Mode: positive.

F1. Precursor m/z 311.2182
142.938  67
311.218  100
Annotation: No annotation. Retention 20.1 min.

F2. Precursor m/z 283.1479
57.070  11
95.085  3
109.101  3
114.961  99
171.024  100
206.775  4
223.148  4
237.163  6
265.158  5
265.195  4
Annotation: Ion C12H28O3PS+, likely [M+H]+ of C12H27O3PS; structure open. Retention 19.5 min.
Candidates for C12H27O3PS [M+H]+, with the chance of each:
  CCCCOP(=S)(OCCCC)OCCCC 0.12
  1-[butoxy(butylsulfanyl)phosphoryl]oxybutane, CCCCOP(=O)(OCCCC)SCCCC 0.10
  CC(C)COP(=O)(OCC(C)C)SCC(C)C 0.05
  not listed 0.73
Peaks:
  m/z 57.070 C4H9+
  m/z 114.961 H4O3PS+ loss of C12H24
  m/z 171.024 C4H12O3PS+ loss of C8H16

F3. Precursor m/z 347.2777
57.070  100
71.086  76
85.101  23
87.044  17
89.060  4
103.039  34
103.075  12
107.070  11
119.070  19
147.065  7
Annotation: Ion C19H39O5+, likely [M+H]+ of C19H38O5; structure open. Retention 20.2 min.
Candidates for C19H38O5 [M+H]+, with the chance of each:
  2-[2-(2-tridecoxyethoxy)ethoxy]acetic acid, CCCCCCCCCCCCCOCCOCCOCC(=O)O 0.48
  not listed 0.52
Peaks:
  m/z 57.070 C4H9+
  m/z 71.086 C5H11+
  m/z 85.101 C6H13+
  m/z 87.044 C4H7O2+
  m/z 103.039 C4H7O3+
  m/z 103.075 C5H11O2+
  m/z 107.070 C4H11O3+
  m/z 119.070 C5H11O3+
  m/z 147.065 C6H11O4+

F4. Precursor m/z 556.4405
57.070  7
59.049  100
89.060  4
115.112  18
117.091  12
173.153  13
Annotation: Ion C28H62NO9+, likely [M+NH4]+ of C28H58O9; structure open. Retention 19.7 min.
Candidates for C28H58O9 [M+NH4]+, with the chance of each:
  CCCCOCC(C)OCC(C)OCC(C)OCC(C)OCC(C)OCC(C)OCC(C)OCC(C)O 0.49
  CCCCOC(C)COC(C)COC(C)COC(C)COC(C)COC(C)COC(C)COC(C)CO 0.08
  not listed 0.43
Peaks:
  m/z 57.070 C4H9+
  m/z 59.049 C3H7O+
  m/z 89.060 C4H9O2+
  m/z 115.112 C7H15O+
  m/z 117.091 C6H13O2+
  m/z 173.153 C10H21O2+

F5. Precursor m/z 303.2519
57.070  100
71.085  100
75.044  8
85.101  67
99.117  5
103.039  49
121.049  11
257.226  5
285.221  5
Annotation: Ion C17H35O4+, likely [M+H]+ of C17H34O4; structure open. Retention 20.6 min.
Peaks:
  m/z 57.070 C4H9+
  m/z 71.085 C5H11+
  m/z 75.044 C3H7O2+
  m/z 85.101 C6H13+
  m/z 99.117 C7H15+
  m/z 103.039 C4H7O3+
  m/z 121.049 C4H9O4+ loss of C13H26

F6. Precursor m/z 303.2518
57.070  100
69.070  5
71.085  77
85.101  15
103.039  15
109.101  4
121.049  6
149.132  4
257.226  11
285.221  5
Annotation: Ion C17H35O4+, likely [M+H]+ of C17H34O4; structure open. Retention 20.2 min.
Peaks:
  m/z 57.070 C4H9+
  m/z 69.070 C5H9+
  m/z 71.085 C5H11+
  m/z 85.101 C6H13+
  m/z 103.039 C4H7O3+
  m/z 109.101 C8H13+ loss of C9H22O4
  m/z 121.049 C4H9O4+ loss of C13H26

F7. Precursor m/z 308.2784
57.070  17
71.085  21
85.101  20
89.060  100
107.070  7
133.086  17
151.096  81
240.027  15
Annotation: Ion C16H38NO4+, likely [M+NH4]+ of C16H34O4; structure open. Retention 19.8 min.
Candidates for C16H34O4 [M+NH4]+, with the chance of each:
  2-[2-(2-decoxyethoxy)ethoxy]ethanol, CCCCCCCCCCOCCOCCOCCO 0.49
  2-[2-[2-(8-methylnonoxy)ethoxy]ethoxy]ethanol, CC(C)CCCCCCCOCCOCCOCCO 0.14
  2-[2-[2-(3-methylnonoxy)ethoxy]ethoxy]ethanol, CCCCCCC(C)CCOCCOCCOCCO 0.06
  2-[2-[2-(7-methylnonoxy)ethoxy]ethoxy]ethanol, CCC(C)CCCCCCOCCOCCOCCO 0.04
  not listed 0.27
Peaks:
  m/z 57.070 C4H9+
  m/z 71.085 C5H11+
  m/z 85.101 C6H13+
  m/z 107.070 C4H11O3+
  m/z 151.096 C6H15O4+ loss of C10H23N

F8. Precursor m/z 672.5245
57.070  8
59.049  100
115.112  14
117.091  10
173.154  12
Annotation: Ion C34H74NO11+, likely [M+NH4]+ of C34H70O11; structure open. Class: Organooxygen compounds. Retention 20.1 min.
Candidates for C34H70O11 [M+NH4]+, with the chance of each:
  CCCCOC(C)COC(C)COC(C)COC(C)COC(C)COC(C)COC(C)COC(C)COC(C)COC(C)CO 0.20
  CCCCOCC(C)OCC(C)OCC(C)OCC(C)OCC(C)OCC(C)OCC(C)OCC(C)OCC(C)OCC(C)O (in silico) 0.18
  not listed 0.62
Peaks:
  m/z 57.070 C4H9+
  m/z 59.049 C3H7O+
  m/z 115.112 C7H15O+
  m/z 117.091 C6H13O2+
  m/z 173.154 C10H21O2+

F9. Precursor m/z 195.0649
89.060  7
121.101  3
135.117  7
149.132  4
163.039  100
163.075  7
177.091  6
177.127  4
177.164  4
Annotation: Ion C10H11O4+, likely [M+H]+ of C10H10O4; structure open. Class: Benzene and substituted derivatives. Retention 19.1 min.
Candidates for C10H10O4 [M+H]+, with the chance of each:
  Dimethyl phthalate, COC(=O)c1ccccc1C(=O)OC 0.30
  not listed 0.70
Peaks:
  m/z 163.039 C9H7O3+ loss of CH4O

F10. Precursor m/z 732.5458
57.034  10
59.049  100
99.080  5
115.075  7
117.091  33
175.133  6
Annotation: PPG (12), CC(O)COC(C)COC(C)COC(C)COC(C)COC(C)COC(C)COC(C)COC(C)COC(C)COC(C)COC(C)CO; C36H74O13, [M+NH4]+. No standard was run. Class: Organooxygen compounds. Retention 19.1 min.
Candidates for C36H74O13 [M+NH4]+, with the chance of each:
  PPG (12), CC(O)COC(C)COC(C)COC(C)COC(C)COC(C)COC(C)COC(C)COC(C)COC(C)COC(C)COC(C)CO 0.95
  not listed 0.05
Peaks:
  m/z 57.034 C3H5O+
  m/z 59.049 C3H7O+
  m/z 99.080 C6H11O+
  m/z 115.075 C6H11O2+
  m/z 117.091 C6H13O2+
  m/z 175.133 C9H19O3+

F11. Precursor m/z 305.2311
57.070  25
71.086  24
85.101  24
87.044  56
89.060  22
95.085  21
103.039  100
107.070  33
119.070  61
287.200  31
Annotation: Ion C16H33O5+, likely [M+H]+ of C16H32O5; structure open. Retention 19.7 min.
Peaks:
  m/z 57.070 C4H9+
  m/z 71.086 C5H11+
  m/z 85.101 C6H13+
  m/z 87.044 C4H7O2+
  m/z 89.060 C4H9O2+
  m/z 95.085 C7H11+
  m/z 103.039 C4H7O3+
  m/z 107.070 C4H11O3+ loss of C12H22O2
  m/z 119.070 C5H11O3+ loss of C11H22O2

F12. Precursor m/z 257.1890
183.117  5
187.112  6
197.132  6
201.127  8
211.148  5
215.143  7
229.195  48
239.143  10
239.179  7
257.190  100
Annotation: Ion formula C18H25O+; adduct and structure open. Retention 19.3 min.
Peaks:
  m/z 183.117 C14H15+ loss of C4H10O
  m/z 187.112 C13H15O+ loss of C5H10
  m/z 197.132 C15H17+ loss of C3H8O
  m/z 201.127 C14H17O+ loss of C4H8
  m/z 211.148 C16H19+ loss of C2H6O
  m/z 215.143 C15H19O+ loss of C3H6
  m/z 229.195 C17H25+ loss of CO
  m/z 239.179 C18H23+ loss of H2O
  m/z 257.190 C18H25O+ (precursor)

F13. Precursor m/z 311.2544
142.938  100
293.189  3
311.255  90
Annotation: No confident match or formula. Retention 20.4 min.

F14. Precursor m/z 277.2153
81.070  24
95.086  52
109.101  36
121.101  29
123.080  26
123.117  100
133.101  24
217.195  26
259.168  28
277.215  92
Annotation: Ion formula C18H29O2+; adduct and structure open. Retention 19.3 min.
Peaks:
  m/z 81.070 C6H9+ loss of C12H20O2
  m/z 95.086 C7H11+ loss of C11H18O2
  m/z 109.101 C8H13+ loss of C10H16O2
  m/z 121.101 C9H13+ loss of C9H16O2
  m/z 123.080 C8H11O+ loss of C10H18O
  m/z 123.117 C9H15+ loss of C9H14O2
  m/z 133.101 C10H13+ loss of C8H16O2
  m/z 217.195 C16H25+ loss of C2H4O2
  m/z 277.215 C18H29O2+ (precursor)

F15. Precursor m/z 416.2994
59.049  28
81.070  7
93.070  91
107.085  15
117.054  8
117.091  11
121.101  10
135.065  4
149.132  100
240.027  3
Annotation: Ion C22H42NO6+, likely [M+NH4]+ of C22H38O6; structure open. Retention 20.1 min.
Peaks:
  m/z 59.049 C3H7O+
  m/z 81.070 C6H9+
  m/z 93.070 C7H9+
  m/z 107.085 C8H11+
  m/z 117.054 C5H9O3+
  m/z 117.091 C6H13O2+
  m/z 121.101 C9H13+
  m/z 135.065 C5H11O4+
  m/z 149.132 C11H17+

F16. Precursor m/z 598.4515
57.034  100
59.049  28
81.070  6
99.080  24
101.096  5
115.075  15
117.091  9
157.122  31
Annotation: Ion C30H64NO10+, likely [M+NH4]+ of C30H60O10; structure open. Class: Organooxygen compounds. Retention 19.2 min.
Candidates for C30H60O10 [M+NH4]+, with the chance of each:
  C=CCOCC(C)OCC(C)OCC(C)OCC(C)OCC(C)OCC(C)OCC(C)OCC(C)OCC(C)O (in silico) 0.18
  C=CCOC(C)COC(C)COC(C)COC(C)COC(C)COC(C)COC(C)COC(C)COC(C)CO (in silico) 0.05
  not listed 0.77
Peaks:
  m/z 57.034 C3H5O+
  m/z 59.049 C3H7O+
  m/z 81.070 C6H9+
  m/z 99.080 C6H11O+
  m/z 101.096 C6H13O+
  m/z 115.075 C6H11O2+
  m/z 117.091 C6H13O2+
  m/z 157.122 C9H17O2+

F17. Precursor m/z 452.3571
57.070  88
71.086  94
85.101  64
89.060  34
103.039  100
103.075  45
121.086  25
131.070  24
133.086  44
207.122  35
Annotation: Ion C23H50NO7+, likely [M+NH4]+ of C23H46O7; structure open. Class: Carboxylic acids and derivatives. Retention 20.5 min.
Candidates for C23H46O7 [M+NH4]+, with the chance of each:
  CCCCCCCCCCCCCOCCOCCOCCOCCOCC(=O)O 0.30
  CCCCCCCCCCCCCOC(=O)COCCOCCOCCOCCO 0.18
  not listed 0.52
Peaks:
  m/z 57.070 C4H9+
  m/z 71.086 C5H11+
  m/z 85.101 C6H13+
  m/z 89.060 C4H9O2+
  m/z 103.039 C4H7O3+
  m/z 103.075 C5H11O2+
  m/z 121.086 C5H13O3+
  m/z 131.070 C6H11O3+
  m/z 133.086 C6H13O3+
  m/z 207.122 C9H19O5+

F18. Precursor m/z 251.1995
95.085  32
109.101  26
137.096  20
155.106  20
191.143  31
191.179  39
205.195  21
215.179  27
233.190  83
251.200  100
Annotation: Ion C16H27O2+, likely [M+H]+ of C16H26O2; structure open. Retention 19.8 min.
Candidates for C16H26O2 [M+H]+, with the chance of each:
  Sclareolide, CC1(C)CCCC2(C)C1CCC1(C)OC(=O)CC12 0.35
  CC1CCC2=C(CCCC2(C)C)C1(C)CC(=O)O 0.06
  CC1CCC2C(C)(C)CCCC23OC(=O)CC13C 0.05
  CC1CCC2C(C)(C)CCCC23CC(=O)OC13C 0.05
  CC1CC2C(C)(C)CCCC2(C)C2CC(=O)OC12 0.04
  not listed 0.45
Peaks:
  m/z 95.085 C7H11+ loss of C9H16O2
  m/z 109.101 C8H13+ loss of C8H14O2
  m/z 137.096 C9H13O+ loss of C7H14O
  m/z 155.106 C9H15O2+ loss of C7H12
  m/z 191.143 C13H19O+ loss of C3H8O
  m/z 191.179 C14H23+ loss of C2H4O2
  m/z 205.195 C15H25+ loss of CH2O2
  m/z 215.179 C16H23+ loss of 2 H2O
  m/z 233.190 C16H25O+ loss of H2O
  m/z 251.200 C16H27O2+ (precursor)

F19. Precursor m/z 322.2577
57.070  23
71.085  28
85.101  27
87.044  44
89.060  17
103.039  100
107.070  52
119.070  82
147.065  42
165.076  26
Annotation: Ion C16H36NO5+, likely [M+NH4]+ of C16H32O5; structure open. Retention 19.6 min.
Candidates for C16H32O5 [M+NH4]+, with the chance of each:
  2-[2-(2-decoxyethoxy)ethoxy]acetic acid, CCCCCCCCCCOCCOCCOCC(=O)O (in silico) 0.13
  not listed 0.87
Peaks:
  m/z 57.070 C4H9+
  m/z 71.085 C5H11+
  m/z 85.101 C6H13+
  m/z 87.044 C4H7O2+
  m/z 89.060 C4H9O2+
  m/z 103.039 C4H7O3+
  m/z 107.070 C4H11O3+
  m/z 119.070 C5H11O3+
  m/z 147.065 C6H11O4+ loss of C10H25NO
  m/z 165.076 C6H13O5+ loss of C10H23N

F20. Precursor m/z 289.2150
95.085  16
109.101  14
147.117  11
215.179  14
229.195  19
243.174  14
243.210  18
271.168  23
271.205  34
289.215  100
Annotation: Ion formula C19H29O2+; adduct and structure open. Retention 19.3 min.
Peaks:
  m/z 95.085 C7H11+ loss of C12H18O2
  m/z 109.101 C8H13+ loss of C11H16O2
  m/z 147.117 C11H15+ loss of C8H14O2
  m/z 215.179 C16H23+ loss of C3H6O2
  m/z 229.195 C17H25+ loss of C2H4O2
  m/z 243.174 C17H23O+ loss of C2H6O
  m/z 243.210 C18H27+ loss of CH2O2
  m/z 271.205 C19H27O+ loss of H2O
  m/z 289.215 C19H29O2+ (precursor)

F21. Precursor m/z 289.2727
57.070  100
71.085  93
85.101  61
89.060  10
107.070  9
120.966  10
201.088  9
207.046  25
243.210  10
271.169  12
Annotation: Ion C17H37O3+, likely [M+H]+ of C17H36O3; structure open. Retention 20.5 min.
Candidates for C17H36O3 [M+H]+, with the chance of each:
  2-(2-tridecoxyethoxy)ethanol, CCCCCCCCCCCCCOCCOCCO 0.30
  2-[2-(11-methyldodecoxy)ethoxy]ethanol, CC(C)CCCCCCCCCCOCCOCCO 0.04
  not listed 0.66
Peaks:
  m/z 57.070 C4H9+
  m/z 71.085 C5H11+
  m/z 85.101 C6H13+
  m/z 107.070 C4H11O3+ loss of C13H26

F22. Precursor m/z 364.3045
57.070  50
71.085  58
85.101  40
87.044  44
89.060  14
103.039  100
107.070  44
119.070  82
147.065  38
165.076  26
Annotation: Ion C19H42NO5+, likely [M+NH4]+ of C19H38O5; structure open. Retention 20.6 min.
Candidates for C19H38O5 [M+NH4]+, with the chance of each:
  2-[2-(2-tridecoxyethoxy)ethoxy]acetic acid, CCCCCCCCCCCCCOCCOCCOCC(=O)O 0.36
  not listed 0.64
Peaks:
  m/z 57.070 C4H9+
  m/z 71.085 C5H11+
  m/z 85.101 C6H13+
  m/z 87.044 C4H7O2+
  m/z 103.039 C4H7O3+
  m/z 107.070 C4H11O3+
  m/z 119.070 C5H11O3+
  m/z 147.065 C6H11O4+
  m/z 165.076 C6H13O5+ loss of C13H29N

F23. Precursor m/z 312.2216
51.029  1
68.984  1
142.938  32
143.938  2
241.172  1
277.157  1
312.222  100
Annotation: No annotation. Retention 20.1 min.

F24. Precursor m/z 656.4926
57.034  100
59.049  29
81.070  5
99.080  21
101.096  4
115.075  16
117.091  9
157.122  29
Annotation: Ion C33H70NO11+, likely [M+NH4]+ of C33H66O11; structure open. Class: Organooxygen compounds. Retention 19.5 min.
Candidates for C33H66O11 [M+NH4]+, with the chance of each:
  C=CCOCC(C)OCC(C)OCC(C)OCC(C)OCC(C)OCC(C)OCC(C)OCC(C)OCC(C)OCC(C)O (in silico) 0.10
  C=CCOC(C)COC(C)COC(C)COC(C)COC(C)COC(C)COC(C)COC(C)COC(C)COC(C)CO (in silico) 0.08
  CCC(C)(C)C(=O)OCC(C)OCC(C)OCC(C)OCC(C)OCC(C)OCC(C)OCC(C)OCC(C)OCC(C)O 0.03
  C=CCOCCCOCCCOCCCOCCCOCCCOCCCOCCCOCCCOCCCOCC(C)O 0.03
  not listed 0.76
Peaks:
  m/z 57.034 C3H5O+
  m/z 59.049 C3H7O+
  m/z 81.070 C6H9+
  m/z 99.080 C6H11O+
  m/z 101.096 C6H13O+
  m/z 115.075 C6H11O2+
  m/z 117.091 C6H13O2+
  m/z 157.122 C9H17O2+

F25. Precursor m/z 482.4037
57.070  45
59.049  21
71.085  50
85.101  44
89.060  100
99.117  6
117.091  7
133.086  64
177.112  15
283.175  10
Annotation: Ion C25H56NO7+, likely [M+NH4]+ of C25H52O7; structure open. Class: Organooxygen compounds. Retention 20.7 min.
Candidates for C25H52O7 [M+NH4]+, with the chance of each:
  CCCCCCCCCCCCCOCCOCCOCCOCCOCCOCCO 0.30
  CC(C)CCCCCCCCCCOCCOCCOCCOCCOCCOCCO 0.11
  not listed 0.59
Peaks:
  m/z 57.070 C4H9+
  m/z 59.049 C3H7O+
  m/z 71.085 C5H11+
  m/z 85.101 C6H13+
  m/z 99.117 C7H15+
  m/z 117.091 C6H13O2+
  m/z 283.175 C12H27O7+ loss of C13H29N

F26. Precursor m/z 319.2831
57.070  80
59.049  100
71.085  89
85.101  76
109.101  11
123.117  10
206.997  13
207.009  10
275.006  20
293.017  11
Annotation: Ion C18H39O4+, likely [M+H]+ of C18H38O4; structure open. Class: Organooxygen compounds. Retention 20.5 min.
Peaks:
  m/z 57.070 C4H9+
  m/z 59.049 C3H7O+
  m/z 71.085 C5H11+
  m/z 85.101 C6H13+
  m/z 109.101 C8H13+
  m/z 123.117 C9H15+ loss of C9H24O4

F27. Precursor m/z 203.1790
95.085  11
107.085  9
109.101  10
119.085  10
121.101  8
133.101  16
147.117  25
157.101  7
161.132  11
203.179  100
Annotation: Ion formula C15H23+; adduct and structure open. Retention 19.3 min.
Peaks:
  m/z 95.085 C7H11+ loss of C8H12
  m/z 107.085 C8H11+ loss of C7H12
  m/z 109.101 C8H13+ loss of C7H10
  m/z 119.085 C9H11+ loss of C6H12
  m/z 121.101 C9H13+ loss of C6H10
  m/z 133.101 C10H13+ loss of C5H10
  m/z 147.117 C11H15+ loss of C4H8
  m/z 161.132 C12H17+ loss of C3H6
  m/z 203.179 C15H23+ (precursor)

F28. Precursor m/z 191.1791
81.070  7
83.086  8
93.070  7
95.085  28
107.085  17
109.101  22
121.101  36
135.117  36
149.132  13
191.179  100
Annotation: Ion formula C14H23+; adduct and structure open. Retention 19.2 min.
Peaks:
  m/z 81.070 C6H9+ loss of C8H14
  m/z 83.086 C6H11+ loss of C8H12
  m/z 93.070 C7H9+ loss of C7H14
  m/z 95.085 C7H11+ loss of C7H12
  m/z 107.085 C8H11+ loss of C6H12
  m/z 109.101 C8H13+ loss of C6H10
  m/z 121.101 C9H13+ loss of C5H10
  m/z 135.117 C10H15+ loss of C4H8
  m/z 149.132 C11H17+ loss of C3H6
  m/z 191.179 C14H23+ (precursor)

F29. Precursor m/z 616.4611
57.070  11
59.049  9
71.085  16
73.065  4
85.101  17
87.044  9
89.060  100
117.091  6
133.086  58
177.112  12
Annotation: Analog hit: Polidocanol | CCCCCCCCCCCCOCCOCCOCCOCCOCCOCCOCCOCCOCCO | [M+NH4]+ | delta +15.9949 | +O. That gives C30H62O11 ([M+NH4]+). Probably an extra oxygen (hydroxylated or oxidized form); the site is not known. The link is tentative. Retention 19.7 min.
Peaks:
  m/z 57.070 C4H9+
  m/z 59.049 C3H7O+
  m/z 71.085 C5H11+
  m/z 73.065 C4H9O+
  m/z 85.101 C6H13+
  m/z 87.044 C4H7O2+
  m/z 89.060 C4H9O2+
  m/z 117.091 C6H13O2+
  m/z 133.086 C6H13O3+
  m/z 177.112 C8H17O4+

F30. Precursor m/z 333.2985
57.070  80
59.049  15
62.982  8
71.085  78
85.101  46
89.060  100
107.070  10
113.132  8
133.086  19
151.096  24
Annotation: Ion C19H41O4+, likely [M+H]+ of C19H40O4; structure open. Class: Organooxygen compounds. Retention 20.7 min.
Candidates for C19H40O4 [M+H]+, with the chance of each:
  2-[2-(2-tridecoxyethoxy)ethoxy]ethanol, CCCCCCCCCCCCCOCCOCCOCCO 0.62
  2-[2-[2-(11-methyldodecoxy)ethoxy]ethoxy]ethanol, CC(C)CCCCCCCCCCOCCOCCOCCO 0.04
  not listed 0.34
Peaks:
  m/z 57.070 C4H9+
  m/z 59.049 C3H7O+
  m/z 71.085 C5H11+
  m/z 85.101 C6H13+
  m/z 107.070 C4H11O3+
  m/z 113.132 C8H17+
  m/z 151.096 C6H15O4+ loss of C13H26

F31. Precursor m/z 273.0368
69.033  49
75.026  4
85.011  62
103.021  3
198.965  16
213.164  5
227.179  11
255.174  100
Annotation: Unknown. Retention 19.3 min.

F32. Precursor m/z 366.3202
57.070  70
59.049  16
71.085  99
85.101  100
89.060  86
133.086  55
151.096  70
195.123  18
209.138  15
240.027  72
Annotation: Ion C19H44NO5+, likely [M+NH4]+ of C19H40O5; structure open. Class: Organooxygen compounds. Retention 20.2 min.
Peaks:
  m/z 57.070 C4H9+
  m/z 59.049 C3H7O+
  m/z 71.085 C5H11+
  m/z 85.101 C6H13+
  m/z 151.096 C6H15O4+
  m/z 195.123 C8H19O5+ loss of C11H25N
  m/z 209.138 C9H21O5+ loss of C10H23N

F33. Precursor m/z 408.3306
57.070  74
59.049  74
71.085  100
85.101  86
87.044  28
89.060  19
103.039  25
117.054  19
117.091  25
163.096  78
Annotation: Ion C21H46NO6+, likely [M+NH4]+ of C21H42O6; structure open. Class: Carboxylic acids and derivatives. Retention 20.7 min.
Candidates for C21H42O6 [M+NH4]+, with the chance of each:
  2-[2-[2-(2-tridecoxyethoxy)ethoxy]ethoxy]acetic acid, CCCCCCCCCCCCCOCCOCCOCCOCC(=O)O 0.30
  not listed 0.70
Peaks:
  m/z 57.070 C4H9+
  m/z 59.049 C3H7O+
  m/z 71.085 C5H11+
  m/z 85.101 C6H13+
  m/z 87.044 C4H7O2+
  m/z 103.039 C4H7O3+
  m/z 117.054 C5H9O3+
  m/z 117.091 C6H13O2+
  m/z 163.096 C7H15O4+

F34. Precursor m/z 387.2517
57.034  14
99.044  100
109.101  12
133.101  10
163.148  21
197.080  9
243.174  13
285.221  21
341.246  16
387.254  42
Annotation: Ion formula C24H35O4+; adduct and structure open. Retention 19.9 min.
Peaks:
  m/z 57.034 C3H5O+
  m/z 99.044 C5H7O2+
  m/z 109.101 C8H13+
  m/z 133.101 C10H13+
  m/z 163.148 C12H19+
  m/z 197.080 C10H13O4+ loss of C14H22
  m/z 243.174 C17H23O+ loss of C7H12O3
  m/z 285.221 C20H29O+ loss of C4H6O3
  m/z 341.246 C23H33O2+ loss of CH2O2
  m/z 387.254 C24H35O4+ (precursor)

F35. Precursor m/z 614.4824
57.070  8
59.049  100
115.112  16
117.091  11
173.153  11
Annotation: Ion C31H68NO10+, likely [M+NH4]+ of C31H64O10; structure open. Retention 19.9 min.
Candidates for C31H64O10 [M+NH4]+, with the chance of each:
  CCCCOCC(C)OCC(C)OCC(C)OCC(C)OCC(C)OCC(C)OCC(C)OCC(C)OCC(C)O 0.46
  CCCCOC(C)COC(C)COC(C)COC(C)COC(C)COC(C)COC(C)COC(C)COC(C)CO 0.09
  not listed 0.45
Peaks:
  m/z 57.070 C4H9+
  m/z 59.049 C3H7O+
  m/z 115.112 C7H15O+
  m/z 117.091 C6H13O2+
  m/z 173.153 C10H21O2+

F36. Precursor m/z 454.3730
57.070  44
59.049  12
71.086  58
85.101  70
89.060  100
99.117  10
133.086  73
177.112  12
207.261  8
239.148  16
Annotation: Ion C23H52NO7+, likely [M+NH4]+ of C23H48O7; structure open. Class: Organooxygen compounds. Retention 20.2 min.
Candidates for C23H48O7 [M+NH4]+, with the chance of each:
  CCCCCCCCCCOCC(C)OCCOCCOCCOCCOCCO (in silico) 0.17
  not listed 0.83
Peaks:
  m/z 57.070 C4H9+
  m/z 59.049 C3H7O+
  m/z 71.086 C5H11+
  m/z 85.101 C6H13+
  m/z 89.060 C4H9O2+
  m/z 99.117 C7H15+
  m/z 133.086 C6H13O3+
  m/z 177.112 C8H17O4+
  m/z 239.148 C10H23O6+

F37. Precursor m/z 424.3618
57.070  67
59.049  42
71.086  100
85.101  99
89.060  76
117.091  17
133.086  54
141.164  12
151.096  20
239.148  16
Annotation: Ion C22H50NO6+, likely [M+NH4]+ of C22H46O6; structure open. Class: Organooxygen compounds. Retention 20.5 min.
Peaks:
  m/z 57.070 C4H9+
  m/z 59.049 C3H7O+
  m/z 71.086 C5H11+
  m/z 85.101 C6H13+
  m/z 117.091 C6H13O2+
  m/z 141.164 C10H21+
  m/z 151.096 C6H15O4+
  m/z 239.148 C10H23O6+ loss of C12H27N

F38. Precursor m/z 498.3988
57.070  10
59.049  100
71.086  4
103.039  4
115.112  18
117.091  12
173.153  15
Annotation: Ion C25H56NO8+, likely [M+NH4]+ of C25H52O8; structure open. Class: Organooxygen compounds. Retention 19.4 min.
Candidates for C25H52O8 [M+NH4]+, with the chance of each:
  CCCCOCC(C)OCC(C)OCC(C)OCC(C)OCC(C)OCC(C)OCC(C)O 0.36
  CCCCOC(C)COC(C)COC(C)COC(C)COC(C)COC(C)COC(C)CO 0.07
  CCC(C)OCC(C)OCC(C)OCC(C)OCC(C)OCC(C)OCC(C)OCC(C)O 0.05
  CC(C)COC(C)COC(C)COC(C)COC(C)COC(C)COC(C)COC(C)CO 0.04
  not listed 0.48
Peaks:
  m/z 57.070 C4H9+
  m/z 59.049 C3H7O+
  m/z 103.039 C4H7O3+
  m/z 115.112 C7H15O+
  m/z 117.091 C6H13O2+
  m/z 173.153 C10H21O2+

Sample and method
Acquired on: Q Exactive HF
Method: LC-HRMS Q Exactive HF, positive mode
Extract: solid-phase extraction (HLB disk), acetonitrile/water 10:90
Material: river surface water
Setting: river, Luxembourg monitoring
Project: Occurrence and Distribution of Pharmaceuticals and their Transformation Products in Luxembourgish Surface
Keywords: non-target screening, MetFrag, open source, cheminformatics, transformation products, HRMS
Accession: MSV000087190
